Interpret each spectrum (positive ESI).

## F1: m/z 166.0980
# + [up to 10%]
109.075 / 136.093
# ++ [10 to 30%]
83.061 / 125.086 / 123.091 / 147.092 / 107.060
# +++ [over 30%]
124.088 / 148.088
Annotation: C8H12N3O+; most likely C8H11N3O as [M+H]+. No structure assigned. Class: Organonitrogen compounds. RT = 788 s.
Candidates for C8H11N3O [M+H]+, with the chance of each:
  0.05 N-(4,6-dimethylpyrimidin-2-yl)acetamide, CC(=O)Nc1nc(C)cc(C)n1
  0.05 N-(2,5-dimethylpyrimidin-4-yl)acetamide, CC(=O)Nc1nc(C)ncc1C (in silico)
  0.90 not listed
Assigned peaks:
  148.088 = C8H10N3+ loss of H2O
  124.088 = C6H10N3+ loss of C2H2O
  123.091 = C7H11N2+ loss of HNCO
  109.075 = C6H9N2+ loss of C2H3NO
  107.060 = C6H7N2+ loss of C2H5NO
  83.061 = C4H7N2+ loss of C4H5NO

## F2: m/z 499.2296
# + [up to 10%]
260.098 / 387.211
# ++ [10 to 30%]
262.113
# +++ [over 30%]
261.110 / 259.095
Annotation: Ion formula C26H36NaO8+; adduct and structure open. RT = 308 s.
Assigned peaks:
  261.110 = C13H18NaO4+

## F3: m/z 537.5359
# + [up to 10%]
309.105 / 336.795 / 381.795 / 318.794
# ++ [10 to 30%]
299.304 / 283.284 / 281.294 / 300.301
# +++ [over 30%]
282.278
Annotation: C34H69N2O2+; most likely C34H68N2O2 as [M+H]+. No structure assigned. RT = 739 s.
Candidates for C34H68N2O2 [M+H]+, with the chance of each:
  0.54 N-[2-(hexadecanoylamino)ethyl]hexadecanamide, CCCCCCCCCCCCCCCC(=O)NCCNC(=O)CCCCCCCCCCCCCCC
  0.46 not listed
Assigned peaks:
  299.304 = C18H39N2O+
  282.278 = C18H36NO+
  281.294 = C18H37N2+

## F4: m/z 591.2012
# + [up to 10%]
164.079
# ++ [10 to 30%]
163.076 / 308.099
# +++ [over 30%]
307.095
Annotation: Ion formula C34H32NaO8+; adduct and structure open. Class: Benzene and substituted derivatives. RT = 415 s.
Assigned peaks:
  163.076 = C10H11O2+

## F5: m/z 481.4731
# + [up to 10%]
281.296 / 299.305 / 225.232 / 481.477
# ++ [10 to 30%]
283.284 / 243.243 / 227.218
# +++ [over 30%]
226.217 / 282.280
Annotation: C30H61N2O2+; most likely C30H60N2O2 as [M+H]+. No structure assigned. RT = 627 s.
Candidates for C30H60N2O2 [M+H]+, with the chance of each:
  0.18 CCCCCCCCCCCCCCCC(=O)NCCNC(=O)CCCCCCCCCCC (in silico)
  0.82 not listed
Assigned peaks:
  481.477 = C30H61N2O2+ (precursor)
  299.305 = C18H39N2O+
  282.280 = C18H36NO+
  281.296 = C18H37N2+
  243.243 = C14H31N2O+
  226.217 = C14H28NO+
  225.232 = C14H29N2+

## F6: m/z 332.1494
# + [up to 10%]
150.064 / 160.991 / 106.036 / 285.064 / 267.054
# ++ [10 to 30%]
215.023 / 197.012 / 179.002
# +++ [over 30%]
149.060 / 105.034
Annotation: Ion formula C18H22NO5+; adduct and structure open. Class: Benzene and substituted derivatives. RT = 390 s.
Assigned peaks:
  149.060 = C9H9O2+
  105.034 = C7H5O+

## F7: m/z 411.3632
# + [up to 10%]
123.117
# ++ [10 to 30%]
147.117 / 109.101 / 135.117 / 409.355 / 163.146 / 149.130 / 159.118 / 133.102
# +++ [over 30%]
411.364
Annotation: Ion formula C29H47O+; adduct and structure open. RT = 634 s.
Candidates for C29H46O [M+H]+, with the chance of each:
  0.07 C=C(CCC(C)C1CC1C)C1CCC2C3CC=C4CC(O)CCC4(C)C3CCC12C
  0.05 C=CC(=CCC(C)C1CCC2C3CC=C4CC(O)CCC4(C)C3CCC12C)C(C)C (in silico)
  0.04 isocalysterol, CC1=C(CC(C)C2CCC3C4CC=C5CC(O)CCC5(C)C4CCC23C)C1C(C)C
  0.04 C=C(C(C)C)C1CC1C(C)C1CCC2C3CC=C4CC(O)CCC4(C)C3CCC12C
  0.80 not listed
Assigned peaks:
  411.364 = C29H47O+ (precursor)
  147.117 = C11H15+
  135.117 = C10H15+
  123.117 = C9H15+
  109.101 = C8H13+

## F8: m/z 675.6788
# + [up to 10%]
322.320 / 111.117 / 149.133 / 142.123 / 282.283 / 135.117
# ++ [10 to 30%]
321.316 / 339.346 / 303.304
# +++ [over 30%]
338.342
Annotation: Ion formula C44H87N2O2+; adduct and structure open. Class: Fatty Acyls. RT = 580 s.
Assigned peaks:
  338.342 = C22H44NO+
  321.316 = C22H41O+
  303.304 = C22H39+
  149.133 = C11H17+
  142.123 = C8H16NO+
  135.117 = C10H15+
  111.117 = C8H15+

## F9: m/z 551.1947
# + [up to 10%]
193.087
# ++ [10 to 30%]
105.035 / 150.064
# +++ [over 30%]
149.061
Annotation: Ion formula C30H31O10+; adduct and structure open. Class: Benzene and substituted derivatives. RT = 428 s.
Assigned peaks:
  193.087 = C11H13O3+
  149.061 = C9H9O2+
  105.035 = C7H5O+

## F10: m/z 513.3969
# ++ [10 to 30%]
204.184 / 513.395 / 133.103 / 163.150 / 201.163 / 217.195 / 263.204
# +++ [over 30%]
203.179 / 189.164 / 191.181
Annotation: Ion formula C33H53O4+; adduct and structure open. Class: Prenol lipids. RT = 619 s.
Assigned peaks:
  513.395 = C33H53O4+ (precursor)
  217.195 = C16H25+
  203.179 = C15H23+
  201.163 = C15H21+
  191.181 = C14H23+
  189.164 = C14H21+

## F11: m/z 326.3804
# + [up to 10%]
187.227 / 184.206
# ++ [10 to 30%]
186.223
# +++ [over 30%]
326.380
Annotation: [M]+ of C22H48N: Didecyl-dimethylammonium, CCCCCCCCCC[N+](C)(C)CCCCCCCCCC, or an isomer much like it. Class: Organonitrogen compounds. RT = 492 s.
Candidates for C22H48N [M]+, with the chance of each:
  0.96 Didecyl-dimethylammonium, CCCCCCCCCC[N+](C)(C)CCCCCCCCCC
  0.04 not listed
Assigned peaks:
  326.380 = C22H48N+ (precursor)
  186.223 = C12H28N+
  184.206 = C12H26N+

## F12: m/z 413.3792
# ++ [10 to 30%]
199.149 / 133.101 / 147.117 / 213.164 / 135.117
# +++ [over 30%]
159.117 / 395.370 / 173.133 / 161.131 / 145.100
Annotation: Ion formula C29H49O+; adduct and structure open. Class: Steroids and steroid derivatives. RT = 583 s.
Assigned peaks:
  395.370 = C29H47+ loss of H2O
  213.164 = C16H21+
  199.149 = C15H19+
  173.133 = C13H17+
  161.131 = C12H17+
  159.117 = C12H15+
  147.117 = C11H15+
  135.117 = C10H15+
  133.101 = C10H13+

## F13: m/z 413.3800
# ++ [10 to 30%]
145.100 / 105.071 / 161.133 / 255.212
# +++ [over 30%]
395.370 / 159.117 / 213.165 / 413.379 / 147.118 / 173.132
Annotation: Ion formula C29H49O+; adduct and structure open. RT = 549 s.
Assigned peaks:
  413.379 = C29H49O+ (precursor)
  395.370 = C29H47+ loss of H2O
  255.212 = C19H27+
  213.165 = C16H21+
  173.132 = C13H17+
  161.133 = C12H17+
  159.117 = C12H15+
  147.118 = C11H15+
  105.071 = C8H9+

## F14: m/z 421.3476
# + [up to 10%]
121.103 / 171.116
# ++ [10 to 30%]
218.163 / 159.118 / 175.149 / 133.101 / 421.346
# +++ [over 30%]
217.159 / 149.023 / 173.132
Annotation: Ion formula C30H45O+; adduct and structure open. RT = 600 s.
Assigned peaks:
  421.346 = C30H45O+ (precursor)
  217.159 = C15H21O+
  175.149 = C13H19+
  173.132 = C13H17+
  133.101 = C10H13+

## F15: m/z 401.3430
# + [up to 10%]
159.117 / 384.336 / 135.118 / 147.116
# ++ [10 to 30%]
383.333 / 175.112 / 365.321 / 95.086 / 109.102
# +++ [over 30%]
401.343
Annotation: C27H44O2, [M+H]+: 7-Oxocholesterol or an isomer (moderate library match). CC(C)CCCC(C)C1CCC2C3C(=O)C=C4CC(O)CCC4(C)C3CCC12C. RT = 562 s.
Assigned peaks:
  401.343 = C27H45O2+ (precursor)
  383.333 = C27H43O+ loss of H2O
  365.321 = C27H41+ loss of 2 H2O
  175.112 = C12H15O+
  159.117 = C12H15+
  147.116 = C11H15+
  135.118 = C10H15+
  109.102 = C8H13+
  95.086 = C7H11+

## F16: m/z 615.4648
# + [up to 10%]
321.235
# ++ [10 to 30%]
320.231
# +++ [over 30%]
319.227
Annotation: Ion formula C36H64NaO6+; adduct and structure open. Class: Fatty Acyls. RT = 454 s.
Assigned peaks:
  319.227 = C20H31O3+

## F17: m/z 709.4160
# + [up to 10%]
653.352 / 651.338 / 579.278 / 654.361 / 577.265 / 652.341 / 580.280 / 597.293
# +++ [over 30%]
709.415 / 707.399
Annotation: Formula only (level 4): C41H50F2N8O, [M+H]+. RT = 584 s.
Assigned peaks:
  709.415 = C41H51F2N8O+ (precursor)
  654.361 = C37H44F2N8O+•
  653.352 = C37H43F2N8O+ loss of C4H8
  651.338 = C37H41F2N8O+ loss of C4H10
  579.278 = C33H33F2N8+

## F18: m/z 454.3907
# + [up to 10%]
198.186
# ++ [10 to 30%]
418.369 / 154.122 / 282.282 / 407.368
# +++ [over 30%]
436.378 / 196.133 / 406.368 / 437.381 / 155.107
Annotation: Ion formula C27H52NO4+; adduct and structure open. RT = 593 s.
Assigned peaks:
  436.378 = C27H50NO3+ loss of H2O
  418.369 = C27H48NO2+ loss of 2 H2O
  406.368 = C26H48NO2+ loss of CH4O2
  198.186 = C12H24NO+
  196.133 = C11H18NO2+
  155.107 = C9H15O2+
  154.122 = C9H16NO+

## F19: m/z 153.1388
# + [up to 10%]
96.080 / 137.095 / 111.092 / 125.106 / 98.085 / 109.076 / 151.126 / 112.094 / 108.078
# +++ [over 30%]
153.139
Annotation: Ion formula C9H17N2+; adduct and structure open. Class: Azepanes. RT = 789 s.
Assigned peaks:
  153.139 = C9H17N2+ (precursor)
  125.106 = C7H13N2+ loss of C2H4
  111.092 = C6H11N2+ loss of C3H6
  109.076 = C6H9N2+ loss of C3H8
  96.080 = C6H10N+ loss of C3H7N

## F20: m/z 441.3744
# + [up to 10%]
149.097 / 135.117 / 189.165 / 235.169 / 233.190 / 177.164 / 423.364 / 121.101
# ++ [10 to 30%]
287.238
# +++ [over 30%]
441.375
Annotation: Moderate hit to 11-oxo-alpha-amyrin, CC1CCC2(C)CCC3(C)C(=CC(=O)C4C5(C)CCC(O)C(C)(C)C5CCC43C)C2C1C; C30H48O2 as [M+H]+. The formula is firmer than the structure. Belongs to Lipids and lipid-like molecules / Prenol lipids. RT = 562 s.
Assigned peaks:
  441.375 = C30H49O2+ (precursor)
  423.364 = C30H47O+ loss of H2O
  287.238 = C20H31O+
  235.169 = C15H23O2+
  233.190 = C16H25O+
  177.164 = C13H21+
  149.097 = C10H13O+
  135.117 = C10H15+
  121.101 = C9H13+

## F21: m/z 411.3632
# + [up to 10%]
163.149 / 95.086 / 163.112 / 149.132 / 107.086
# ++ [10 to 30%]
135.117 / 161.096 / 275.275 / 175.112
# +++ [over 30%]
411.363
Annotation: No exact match. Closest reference: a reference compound, CC(C)CCCC(C)C1CCC2C3=CC=C4CC(=O)CCC4(C)C3CCC21C ([M+H]+ 383.3308), shifted by +28.0313 (+C2H4). Likely C29H46O, observed as [M+H]+. RT = 659 s.
Assigned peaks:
  411.363 = C29H47O+ (precursor)
  275.275 = C20H35+
  175.112 = C12H15O+
  163.149 = C12H19+
  163.112 = C11H15O+
  161.096 = C11H13O+
  149.132 = C11H17+
  135.117 = C10H15+
  107.086 = C8H11+
  95.086 = C7H11+

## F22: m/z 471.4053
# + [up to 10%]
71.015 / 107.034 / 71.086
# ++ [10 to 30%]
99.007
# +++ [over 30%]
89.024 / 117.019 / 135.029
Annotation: Ion formula C28H55O5+; adduct and structure open. RT = 656 s.
Assigned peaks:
  135.029 = C4H7O5+
  117.019 = C4H5O4+
  107.034 = C3H7O4+
  99.007 = C4H3O3+
  89.024 = C3H5O3+
  71.086 = C5H11+

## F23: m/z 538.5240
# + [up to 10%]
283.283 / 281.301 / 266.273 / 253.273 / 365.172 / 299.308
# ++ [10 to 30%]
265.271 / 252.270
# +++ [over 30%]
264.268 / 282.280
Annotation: C34H67NO3, seen as [M+H]+: Cer 18:1;O2/16:0. (ceramide). RT = 677 s.
Assigned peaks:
  282.280 = C18H36NO+
  264.268 = C18H34N+
  252.270 = C17H34N+

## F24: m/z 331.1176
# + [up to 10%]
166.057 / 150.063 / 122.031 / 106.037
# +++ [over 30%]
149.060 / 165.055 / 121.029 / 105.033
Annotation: C18H19O6+; most likely C18H18O6 as [M+H]+. No structure assigned. RT = 342 s.
Candidates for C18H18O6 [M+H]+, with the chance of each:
  0.17 O=C(OCCOCCOC(=O)c1ccc(O)cc1)c1ccccc1 (in silico)
  0.06 O=C(OCCOCCOC(=O)c1ccccc1O)c1ccccc1 (in silico)
  0.77 not listed
Assigned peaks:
  165.055 = C9H9O3+
  149.060 = C9H9O2+
  121.029 = C7H5O2+
  105.033 = C7H5O+

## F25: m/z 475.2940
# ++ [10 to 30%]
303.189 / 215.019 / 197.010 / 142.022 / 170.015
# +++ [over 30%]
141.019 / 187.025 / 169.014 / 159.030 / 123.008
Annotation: C24H43O9+; most likely C24H42O9 as [M+H]+. No structure assigned. RT = 489 s.
Candidates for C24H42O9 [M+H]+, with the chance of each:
  0.12 CCCCOC(=O)CC(C(=O)OCCCC)C(C(=O)OCCCC)C(O)C(=O)OCCCC (in silico)
  0.88 not listed
Assigned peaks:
  215.019 = C8H7O7+
  169.014 = C7H5O5+
  159.030 = C6H7O5+
  141.019 = C6H5O4+

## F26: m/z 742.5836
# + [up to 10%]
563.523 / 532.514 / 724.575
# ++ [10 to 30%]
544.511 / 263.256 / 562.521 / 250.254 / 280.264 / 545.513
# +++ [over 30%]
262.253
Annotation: C42H80NO9+; most likely C42H79NO9 as [M+H]+. No structure assigned. Class: Sphingolipids. RT = 630 s.
Assigned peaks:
  724.575 = C42H78NO8+ loss of H2O
  562.521 = C36H68NO3+
  544.511 = C36H66NO2+
  280.264 = C18H34NO+
  262.253 = C18H32N+
  250.254 = C17H32N+

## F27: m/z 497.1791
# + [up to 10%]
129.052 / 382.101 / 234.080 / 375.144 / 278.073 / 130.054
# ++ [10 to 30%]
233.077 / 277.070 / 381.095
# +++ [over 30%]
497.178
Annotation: C25H30NaO9+; most likely C25H30O9 as [M+Na]+. No structure assigned. RT = 370 s.
Assigned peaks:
  497.178 = C25H30NaO9+ (precursor)
  381.095 = C19H18NaO7+
  233.077 = C11H14NaO4+
  129.052 = C4H10NaO3+

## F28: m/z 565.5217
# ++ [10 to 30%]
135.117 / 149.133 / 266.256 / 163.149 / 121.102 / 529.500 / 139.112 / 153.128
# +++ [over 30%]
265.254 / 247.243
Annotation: Ion formula C36H69O4+; adduct and structure open. RT = 538 s.
Assigned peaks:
  529.500 = C36H65O2+ loss of 2 H2O
  265.254 = C18H33O+
  247.243 = C18H31+
  163.149 = C12H19+
  153.128 = C10H17O+
  149.133 = C11H17+
  139.112 = C9H15O+
  135.117 = C10H15+
  121.102 = C9H13+

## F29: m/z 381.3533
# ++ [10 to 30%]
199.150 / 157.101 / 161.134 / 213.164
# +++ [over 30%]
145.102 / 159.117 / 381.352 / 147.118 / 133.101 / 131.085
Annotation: Ion formula C28H45+; adduct and structure open. Class: Steroids and steroid derivatives. RT = 566 s.
Assigned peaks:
  381.352 = C28H45+ (precursor)
  213.164 = C16H21+
  159.117 = C12H15+
  157.101 = C12H13+
  147.118 = C11H15+
  145.102 = C11H13+
  133.101 = C10H13+
  131.085 = C10H11+

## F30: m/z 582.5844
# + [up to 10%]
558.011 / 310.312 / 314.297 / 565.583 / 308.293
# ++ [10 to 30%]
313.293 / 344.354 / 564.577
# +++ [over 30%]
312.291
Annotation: C37H76NO3+; most likely C37H75NO3 as [M+H]+. No structure assigned. Class: Fatty Acyls. RT = 675 s.
Candidates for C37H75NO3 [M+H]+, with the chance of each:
  0.04 CCCCCCCCCCCCCCCCCCOCC(O)CNC(=O)CCCCCCCCCCCCCCC (in silico)
  0.04 N-(2,3-dihydroxypropyl)-N-octadecylhexadecanamide, CCCCCCCCCCCCCCCCCCN(CC(O)CO)C(=O)CCCCCCCCCCCCCCC
  0.03 CCCCCCCCCCCCCCCCCCOCC(CO)NC(=O)CCCCCCCCCCCCCCC (in silico)
  0.89 not listed
Assigned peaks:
  344.354 = C21H46NO2+
  312.291 = C19H38NO2+
  310.312 = C20H40NO+

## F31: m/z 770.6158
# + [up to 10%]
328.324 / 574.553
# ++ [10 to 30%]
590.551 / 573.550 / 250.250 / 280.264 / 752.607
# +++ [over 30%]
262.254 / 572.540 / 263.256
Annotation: [M+H]+ of HexCer 38:2;O3, C44H83NO9. RT = 659 s.
Assigned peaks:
  752.607 = C44H82NO8+ loss of H2O
  590.551 = C38H72NO3+
  573.550 = C38H71NO2+•
  572.540 = C38H70NO2+
  280.264 = C18H34NO+
  262.254 = C18H32N+

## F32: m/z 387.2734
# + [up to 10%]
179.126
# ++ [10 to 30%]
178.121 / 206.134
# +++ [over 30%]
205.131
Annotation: Ion formula C20H36N4NaO2+; adduct and structure open. RT = 243 s.
Assigned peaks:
  205.131 = C10H18N2NaO+
  178.121 = C9H17NNaO+

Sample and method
Instrument: maXis
Study design: Untargeted LC-MS/MS metabolomics of human fecal samples extracted with methanol.
This injection: method: C18 RP-UHPLC, positive mode, maXis Impact; run type: blank
Project: DDW fecal samples
Tags: human, fecal
